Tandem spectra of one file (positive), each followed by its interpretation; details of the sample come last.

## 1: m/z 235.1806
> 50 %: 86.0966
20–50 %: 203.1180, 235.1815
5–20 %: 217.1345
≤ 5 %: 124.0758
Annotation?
Likely formula C14H22N2O ([M+H]+, ion C14H23N2O+). (p = 0.96). Elutes at 3.5 min.
Peaks:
  m/z 86.0966 C5H12N+
  m/z 235.1815 C14H23N2O+ (precursor)

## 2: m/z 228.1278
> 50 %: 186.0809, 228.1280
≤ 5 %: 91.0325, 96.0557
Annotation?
[M+H]+, C9H17N5S, CCNc1nc(NC(C)C)nc(SC)n1, Ametryn [level 2] Stereochemistry is not determined. Elutes at 6.4 min.
Peaks:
  m/z 91.0325 C2H7N2S+
  m/z 96.0557 C4H6N3+
  m/z 186.0809 C6H12N5S+ (loss of C3H6)
  m/z 228.1280 C9H18N5S+ (precursor)

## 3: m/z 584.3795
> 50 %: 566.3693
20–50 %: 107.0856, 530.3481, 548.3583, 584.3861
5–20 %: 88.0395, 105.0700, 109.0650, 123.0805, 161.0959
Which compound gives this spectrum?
Likely formula C31H53NO9 ([M+H]+, ion C31H54NO9+). (p = 0.70). Elutes at 7.0 min.
Peaks:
  m/z 88.0395 C3H6NO2+
  m/z 105.0700 C8H9+
  m/z 107.0856 C8H11+
  m/z 109.0650 C7H9O+
  m/z 123.0805 C8H11O+
  m/z 161.0959 C11H13O+
  m/z 530.3481 C31H48NO6+ (loss of 3 H2O)
  m/z 548.3583 C31H50NO7+ (loss of 2 H2O)
  m/z 566.3693 C31H52NO8+ (loss of H2O)
  m/z 584.3861 C31H54NO9+ (precursor)

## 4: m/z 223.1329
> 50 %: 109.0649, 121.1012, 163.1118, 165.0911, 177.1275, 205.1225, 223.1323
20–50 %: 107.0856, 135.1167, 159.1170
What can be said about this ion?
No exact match. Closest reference: Eremofortin B, C=C(C)C1CC2(C)C(=CC1=O)C1OC1C(O)C2C ([M+H]+ 249.1485), shifted by -26.0157 (-C2H2). Ion C13H19O3+, neutral C13H18O3. Probably C2H2 fewer; the site is not known. The link is tentative. Elutes at 7.2 min.
Peaks:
  m/z 107.0856 C8H11+
  m/z 109.0649 C7H9O+
  m/z 121.1012 C9H13+
  m/z 135.1167 C10H15+ (loss of C3H4O3)
  m/z 159.1170 C12H15+ (loss of CH2O2 + H2O)
  m/z 163.1118 C11H15O+ (loss of C2H4O2)
  m/z 165.0911 C10H13O2+ (loss of C3H6O)
  m/z 177.1275 C12H17O+ (loss of CH2O2)
  m/z 205.1225 C13H17O2+ (loss of H2O)
  m/z 223.1323 C13H19O3+ (precursor)

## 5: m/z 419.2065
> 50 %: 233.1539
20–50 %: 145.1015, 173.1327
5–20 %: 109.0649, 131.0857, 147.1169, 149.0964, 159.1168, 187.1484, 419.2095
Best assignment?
Likely formula C23H30O7 ([M+H]+, ion C23H31O7+). (p = 0.74). Elutes at 7.6 min.
Peaks:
  m/z 109.0649 C7H9O+
  m/z 131.0857 C10H11+
  m/z 147.1169 C11H15+
  m/z 149.0964 C10H13O+
  m/z 159.1168 C12H15+
  m/z 173.1327 C13H17+
  m/z 187.1484 C14H19+
  m/z 233.1539 C15H21O2+
  m/z 419.2095 C23H31O7+ (precursor)

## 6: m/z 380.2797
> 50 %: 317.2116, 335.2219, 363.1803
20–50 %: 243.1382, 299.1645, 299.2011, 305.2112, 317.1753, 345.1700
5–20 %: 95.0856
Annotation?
Likely formula C22H34O4 ([M+NH4]+, ion C22H38NO4+). (p = 0.97). Elutes at 8.2 min.
Peaks:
  m/z 95.0856 C7H11+
  m/z 299.2011 C20H27O2+ (loss of C2H11NO2)
  m/z 305.2112 C19H29O3+ (loss of C3H9NO)
  m/z 317.2116 C20H29O3+ (loss of C2H9NO)
  m/z 335.2219 C20H31O4+ (loss of C2H7N)

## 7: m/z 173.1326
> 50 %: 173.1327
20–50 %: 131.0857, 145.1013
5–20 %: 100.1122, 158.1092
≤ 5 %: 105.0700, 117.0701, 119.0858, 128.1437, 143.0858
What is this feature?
The ion is C13H17+. (p = 1.00). Elutes at 8.6 min.
Peaks:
  m/z 105.0700 C8H9+ (loss of C5H8)
  m/z 117.0701 C9H9+ (loss of C4H8)
  m/z 119.0858 C9H11+ (loss of C4H6)
  m/z 131.0857 C10H11+ (loss of C3H6)
  m/z 143.0858 C11H11+ (loss of C2H6)
  m/z 158.1092 C12H14+•
  m/z 173.1327 C13H17+ (precursor)

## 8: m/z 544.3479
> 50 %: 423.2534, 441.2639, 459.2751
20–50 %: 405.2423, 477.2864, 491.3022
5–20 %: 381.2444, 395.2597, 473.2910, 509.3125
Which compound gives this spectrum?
Likely formula C28H46O9 ([M+NH4]+, ion C28H50NO9+). (p = 0.97). Elutes at 8.8 min.
Peaks:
  m/z 395.2597 C26H35O3+
  m/z 441.2639 C27H37O5+
  m/z 459.2751 C27H39O6+ (loss of CH11NO3)
  m/z 473.2910 C28H41O6+ (loss of H9NO3)
  m/z 477.2864 C27H41O7+ (loss of CH9NO2)
  m/z 491.3022 C28H43O7+ (loss of 2 H2O + NH3)
  m/z 509.3125 C28H45O8+ (loss of H2O + NH3)

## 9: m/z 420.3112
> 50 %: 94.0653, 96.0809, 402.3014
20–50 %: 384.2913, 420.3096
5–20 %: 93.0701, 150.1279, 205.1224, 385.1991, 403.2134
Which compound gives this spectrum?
The ion is C25H42NO4+. (p = 1.00). Elutes at 9.0 min.
Peaks:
  m/z 93.0701 C7H9+
  m/z 94.0653 C6H8N+
  m/z 96.0809 C6H10N+
  m/z 150.1279 C10H16N+
  m/z 205.1224 C13H17O2+
  m/z 384.2913 C25H38NO2+ (loss of 2 H2O)
  m/z 402.3014 C25H40NO3+ (loss of H2O)
  m/z 420.3096 C25H42NO4+ (precursor)

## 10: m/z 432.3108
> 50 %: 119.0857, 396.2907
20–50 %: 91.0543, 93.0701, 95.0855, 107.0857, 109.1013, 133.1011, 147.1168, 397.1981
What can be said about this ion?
The ion is C26H42NO4+. (p = 1.00). Elutes at 9.1 min.
Peaks:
  m/z 91.0543 C7H7+
  m/z 93.0701 C7H9+
  m/z 95.0855 C7H11+
  m/z 107.0857 C8H11+
  m/z 109.1013 C8H13+
  m/z 119.0857 C9H11+
  m/z 147.1168 C11H15+
  m/z 396.2907 C26H38NO2+ (loss of 2 H2O)

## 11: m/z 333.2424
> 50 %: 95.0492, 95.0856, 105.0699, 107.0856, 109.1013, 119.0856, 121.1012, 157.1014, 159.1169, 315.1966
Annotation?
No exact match. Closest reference: nandrolone, CC12CCC3C4=C(CCC3C1CCC2O)CC(=O)CC4 ([M+H]+ 275.2006), shifted by +58.0419 (+C3H6O). Likely C21H32O3, observed as [M+H]+. Treat the relationship as a lead only. Elutes at 9.3 min.
Peaks:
  m/z 95.0856 C7H11+
  m/z 105.0699 C8H9+
  m/z 107.0856 C8H11+
  m/z 109.1013 C8H13+
  m/z 119.0856 C9H11+
  m/z 121.1012 C9H13+
  m/z 157.1014 C12H13+
  m/z 159.1169 C12H15+

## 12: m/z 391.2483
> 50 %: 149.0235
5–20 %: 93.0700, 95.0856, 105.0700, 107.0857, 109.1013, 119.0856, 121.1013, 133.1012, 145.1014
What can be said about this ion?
Likely formula C23H34O5 ([M+H]+, ion C23H35O5+). (p = 0.85). Elutes at 9.5 min.
Structure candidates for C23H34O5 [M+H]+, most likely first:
  ALFADOLONE (aDOLONE) ACETATE, BP STANDARD, CC(=O)OCC(=O)C1CCC2C3CCC4CC(O)CCC4(C)C3C(=O)CC12C 0.29
  other 0.71
Peaks:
  m/z 93.0700 C7H9+
  m/z 95.0856 C7H11+
  m/z 105.0700 C8H9+
  m/z 107.0857 C8H11+
  m/z 109.1013 C8H13+
  m/z 119.0856 C9H11+
  m/z 121.1013 C9H13+
  m/z 149.0235 C8H5O3+

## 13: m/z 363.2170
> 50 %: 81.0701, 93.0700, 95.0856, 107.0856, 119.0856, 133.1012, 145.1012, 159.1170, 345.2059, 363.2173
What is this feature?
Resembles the [M+H]+ spectrum of 7-hydroxy-1,4a-dimethyl-9-oxo-7-propan-2-yl-2,3,4,4b,5,6,10,10a-octahydrophenanthrene-1-carboxylic acid (CC(C)C1(O)C=C2C(=O)CC3C(C)(C(=O)O)CCCC3(C)C2CC1, m/z 335.2217); the precursor differs by +CO. So [M+H]+ of C21H30O5. The link is tentative. Elutes at 9.6 min.
Peaks:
  m/z 81.0701 C6H9+
  m/z 93.0700 C7H9+
  m/z 95.0856 C7H11+
  m/z 107.0856 C8H11+
  m/z 119.0856 C9H11+
  m/z 159.1170 C12H15+
  m/z 363.2173 C21H31O5+ (precursor)

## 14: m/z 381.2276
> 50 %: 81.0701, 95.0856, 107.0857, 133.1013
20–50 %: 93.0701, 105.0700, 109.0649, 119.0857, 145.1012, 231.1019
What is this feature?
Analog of 5-[5-(acetyloxymethyl)-1,2,4a-trimethyl-7-oxo-3,4,8,8a-tetrahydro-2H-naphthalen-1-yl]-3-methylpentanoic acid (CC(=O)OCC1=CC(=O)CC2C1(C)CCC(C)C2(C)CCC(C)CC(=O)O); mass difference +1.9793, +O -CH2. Formula C21H32O6, [M+H]+. The scaffold is a hypothesis. Elutes at 9.6 min.
Peaks:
  m/z 81.0701 C6H9+
  m/z 93.0701 C7H9+
  m/z 95.0856 C7H11+
  m/z 105.0700 C8H9+
  m/z 107.0857 C8H11+
  m/z 109.0649 C7H9O+
  m/z 119.0857 C9H11+

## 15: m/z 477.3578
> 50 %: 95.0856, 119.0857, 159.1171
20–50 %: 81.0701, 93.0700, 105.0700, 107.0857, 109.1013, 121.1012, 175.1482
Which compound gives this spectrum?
The ion is C29H49O5+. (p = 0.99). Elutes at 9.8 min.
Peaks:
  m/z 81.0701 C6H9+
  m/z 93.0700 C7H9+
  m/z 95.0856 C7H11+
  m/z 105.0700 C8H9+
  m/z 107.0857 C8H11+
  m/z 109.1013 C8H13+
  m/z 119.0857 C9H11+
  m/z 121.1012 C9H13+
  m/z 159.1171 C12H15+
  m/z 175.1482 C13H19+

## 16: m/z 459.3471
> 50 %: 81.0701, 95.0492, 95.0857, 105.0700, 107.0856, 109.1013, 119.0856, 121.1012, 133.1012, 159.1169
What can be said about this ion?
The ion is C29H47O4+. (p = 1.00). Elutes at 9.8 min.
Peaks:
  m/z 81.0701 C6H9+
  m/z 95.0492 C6H7O+
  m/z 95.0857 C7H11+
  m/z 105.0700 C8H9+
  m/z 107.0856 C8H11+
  m/z 109.1013 C8H13+
  m/z 119.0856 C9H11+
  m/z 121.1012 C9H13+
  m/z 159.1169 C12H15+

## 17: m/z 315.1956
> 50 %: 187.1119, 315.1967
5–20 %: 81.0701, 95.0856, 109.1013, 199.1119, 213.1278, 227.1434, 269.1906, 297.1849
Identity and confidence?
Formula C20H26O3, ion [M+H]+. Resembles 1,4a-dimethyl-9-oxo-7-propan-2-yl-3,4,10,10a-tetrahydro-2H-phenanthrene-1-carboxylic acid (CC(C)c1ccc2c(c1)C(=O)CC1C(C)(C(=O)O)CCCC21C) but not peak for peak; possibly an isomer. Elutes at 10.2 min.
Peaks:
  m/z 81.0701 C6H9+
  m/z 109.1013 C8H13+
  m/z 187.1119 C13H15O+
  m/z 199.1119 C14H15O+
  m/z 213.1278 C15H17O+
  m/z 227.1434 C16H19O+ (loss of C4H8O2)
  m/z 269.1906 C19H25O+ (loss of CH2O2)
  m/z 315.1967 C20H27O3+ (precursor)

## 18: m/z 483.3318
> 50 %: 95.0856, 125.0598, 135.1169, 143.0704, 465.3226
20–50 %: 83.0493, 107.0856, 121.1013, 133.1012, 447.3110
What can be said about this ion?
The ion is C27H47O7+. (p = 0.99). Elutes at 10.3 min.
Peaks:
  m/z 83.0493 C5H7O+
  m/z 95.0856 C7H11+
  m/z 107.0856 C8H11+
  m/z 121.1013 C9H13+
  m/z 125.0598 C7H9O2+
  m/z 135.1169 C10H15+
  m/z 143.0704 C7H11O3+
  m/z 447.3110 C27H43O5+ (loss of 2 H2O)
  m/z 465.3226 C27H45O6+ (loss of H2O)

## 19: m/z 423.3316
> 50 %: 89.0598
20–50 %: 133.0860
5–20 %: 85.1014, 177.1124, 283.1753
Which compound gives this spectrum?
The ion is C22H47O7+. Likely class: Organooxygen compounds. (p = 1.00). Elutes at 10.4 min.
Peaks:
  m/z 85.1014 C6H13+
  m/z 89.0598 C4H9O2+
  m/z 177.1124 C8H17O4+
  m/z 283.1753 C12H27O7+

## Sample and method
Source given for the study: environmental samples
MS platform: Q Exactive
Study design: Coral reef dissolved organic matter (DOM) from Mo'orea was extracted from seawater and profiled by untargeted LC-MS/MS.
Method: Q Exactive LC-MS/MS, PPL extract
Material: seawater DOM (PPL extract)
Setting: coral reef, Mo'orea
Project: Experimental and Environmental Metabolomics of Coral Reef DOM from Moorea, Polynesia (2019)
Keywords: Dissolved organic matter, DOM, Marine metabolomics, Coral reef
